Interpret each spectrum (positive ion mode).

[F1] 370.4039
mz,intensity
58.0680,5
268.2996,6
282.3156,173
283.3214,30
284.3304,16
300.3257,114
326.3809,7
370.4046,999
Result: Ion formula C24H52NO+; adduct and structure open. Class: Organonitrogen compounds. (p = 0.99). Retention 499 s.

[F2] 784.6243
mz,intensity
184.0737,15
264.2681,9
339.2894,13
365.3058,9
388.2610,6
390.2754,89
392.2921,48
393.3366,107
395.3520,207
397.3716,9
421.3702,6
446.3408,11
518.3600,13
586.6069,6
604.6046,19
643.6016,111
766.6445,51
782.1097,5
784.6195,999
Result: Ion formula C45H87NO7P+; adduct and structure open. Class: Glycerophospholipids. (p = 0.99). Retention 500 s.

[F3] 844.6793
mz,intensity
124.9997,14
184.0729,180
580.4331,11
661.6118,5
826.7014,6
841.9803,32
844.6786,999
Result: [M+H]+ of PC 40:1, C48H94NO8P (rule-based lipid annotation). Sum composition; the individual chains are not resolved. Retention 503 s.

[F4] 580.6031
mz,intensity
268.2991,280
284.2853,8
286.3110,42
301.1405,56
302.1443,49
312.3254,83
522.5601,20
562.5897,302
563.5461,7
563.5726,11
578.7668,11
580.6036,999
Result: C38H78NO2+; most likely C38H77NO2 as [M+H]+. No structure assigned. (p = 0.99). Retention 509 s.
Ranked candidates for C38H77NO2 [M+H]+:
N-[(2S,3R)-3-hydroxyoctadecan-2-yl]icosanamide, CCCCCCCCCCCCCCCCCCCC(=O)NC(C)C(O)CCCCCCCCCCCCCCC 29%
N-(1-hydroxyoctadecan-2-yl)icosanamide, CCCCCCCCCCCCCCCCCCCC(=O)NC(CO)CCCCCCCCCCCCCCCC 10%
other 61%

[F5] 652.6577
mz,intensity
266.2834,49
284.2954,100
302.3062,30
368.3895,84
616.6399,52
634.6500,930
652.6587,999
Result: Peaks explained: 634.6500 C42H84NO2+, 368.3895 C24H50NO+, 284.2954 C18H38NO+. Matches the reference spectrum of Cer 42:0;O2: C42H85NO3, ion [M+H]+. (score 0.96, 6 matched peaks). Retention 510 s.

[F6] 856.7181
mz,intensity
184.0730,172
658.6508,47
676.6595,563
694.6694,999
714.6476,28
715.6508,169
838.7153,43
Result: [M+H-H2O]+ of HexCer 44:0;O4, C50H99NO10. (p = 0.98). Retention 511 s.

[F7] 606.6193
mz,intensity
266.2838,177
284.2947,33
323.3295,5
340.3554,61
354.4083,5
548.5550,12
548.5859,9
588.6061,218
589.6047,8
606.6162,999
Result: Ion formula C40H80NO2+; adduct and structure open. (p = 1.00). Retention 517 s.

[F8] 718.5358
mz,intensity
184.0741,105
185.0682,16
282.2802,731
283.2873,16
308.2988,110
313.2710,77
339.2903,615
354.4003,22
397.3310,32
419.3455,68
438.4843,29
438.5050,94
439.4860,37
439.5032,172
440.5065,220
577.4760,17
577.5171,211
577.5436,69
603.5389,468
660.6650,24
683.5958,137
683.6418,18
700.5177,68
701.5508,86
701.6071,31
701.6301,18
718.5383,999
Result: Ion formula C39H77NO8P+; adduct and structure open. Class: Glycerophospholipids. (p = 0.97). Retention 517 s.

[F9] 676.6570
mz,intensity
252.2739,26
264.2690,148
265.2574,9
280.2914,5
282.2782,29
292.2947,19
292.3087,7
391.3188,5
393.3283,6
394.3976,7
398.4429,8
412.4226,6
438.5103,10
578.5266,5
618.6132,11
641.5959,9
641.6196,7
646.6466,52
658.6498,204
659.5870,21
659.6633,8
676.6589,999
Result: Level 3: Cer 18:1;O2/26:1 | C44H85NO3 | [M+H]+. Retention 520 s.

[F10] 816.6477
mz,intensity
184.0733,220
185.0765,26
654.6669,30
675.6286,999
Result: The ion is best explained as C46H91NO8P+. Retention 520 s.

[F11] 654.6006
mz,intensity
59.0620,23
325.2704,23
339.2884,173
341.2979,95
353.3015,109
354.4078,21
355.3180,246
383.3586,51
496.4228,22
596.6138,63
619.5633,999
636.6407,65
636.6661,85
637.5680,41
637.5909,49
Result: [M+NH4]+ of DG 37:1, C40H76O5 (rule-based lipid annotation). Retention 523 s.

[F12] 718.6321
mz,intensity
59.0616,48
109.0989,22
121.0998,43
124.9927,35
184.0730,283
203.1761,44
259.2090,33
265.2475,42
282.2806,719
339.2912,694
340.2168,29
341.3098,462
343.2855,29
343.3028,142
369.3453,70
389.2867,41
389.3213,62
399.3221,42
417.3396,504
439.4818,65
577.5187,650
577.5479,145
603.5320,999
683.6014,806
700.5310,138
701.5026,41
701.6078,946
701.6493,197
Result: Ion formula C45H84NO5+; adduct and structure open. Class: Glycerolipids. (p = 0.99). Retention 528 s.

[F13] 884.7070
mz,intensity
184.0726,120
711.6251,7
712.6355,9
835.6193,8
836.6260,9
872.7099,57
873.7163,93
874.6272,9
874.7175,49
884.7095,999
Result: Assigned ions: 712.6355 C43H87NO4P+, 184.0726 C5H15NO4P+. Formula only (level 4): ion C51H99NO8P+; adduct uncertain. Retention 529 s.

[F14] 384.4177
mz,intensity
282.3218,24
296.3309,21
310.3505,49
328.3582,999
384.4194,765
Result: Ion formula C25H54NO+; adduct and structure open. (p = 0.94). Retention 529 s.

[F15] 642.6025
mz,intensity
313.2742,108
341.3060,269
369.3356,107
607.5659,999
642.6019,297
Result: Fragments: 607.5659 C39H75O4+, 369.3356 C23H45O3+, 341.3060 C21H41O3+, 313.2742 C19H37O3+. Fragments are those of a diacylglycerol. Mass fits DG 36:0, C39H76O5, as [M+NH4]+. Retention 530 s.

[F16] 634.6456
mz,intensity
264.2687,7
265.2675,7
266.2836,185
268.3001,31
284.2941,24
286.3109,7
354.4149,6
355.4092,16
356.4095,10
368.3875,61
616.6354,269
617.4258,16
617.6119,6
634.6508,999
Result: Main product ions: 616.6354 C42H82NO+, 368.3875 C24H50NO+, 268.3001 C18H38N+, 266.2836 C18H36N+. Ion formula C42H84NO2+; adduct and structure open. (p = 1.00). Retention 538 s.

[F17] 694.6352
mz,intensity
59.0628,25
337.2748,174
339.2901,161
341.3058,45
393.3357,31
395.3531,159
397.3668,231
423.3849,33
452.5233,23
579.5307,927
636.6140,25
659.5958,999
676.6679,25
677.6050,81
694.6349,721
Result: Fragments are those of a diacylglycerol. Mass fits DG 40:2, C43H80O5, as [M+NH4]+. Retention 539 s.

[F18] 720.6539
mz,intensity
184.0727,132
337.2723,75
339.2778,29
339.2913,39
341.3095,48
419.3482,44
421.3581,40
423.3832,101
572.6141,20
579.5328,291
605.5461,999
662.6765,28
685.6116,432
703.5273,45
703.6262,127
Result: Fragment formulas: 685.6116 C45H81O4+, 605.5461 C39H73O4+. C45H86NO5+; most likely C45H82O5 as [M+NH4]+. No structure assigned. Class: Glycerolipids. (p = 0.93). Retention 544 s.

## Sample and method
Species: Mus musculus
Sample metadata: material: dorsal root ganglia; treatment: high-fat diet; strain: C57BL/6; time: 24 weeks of age
Data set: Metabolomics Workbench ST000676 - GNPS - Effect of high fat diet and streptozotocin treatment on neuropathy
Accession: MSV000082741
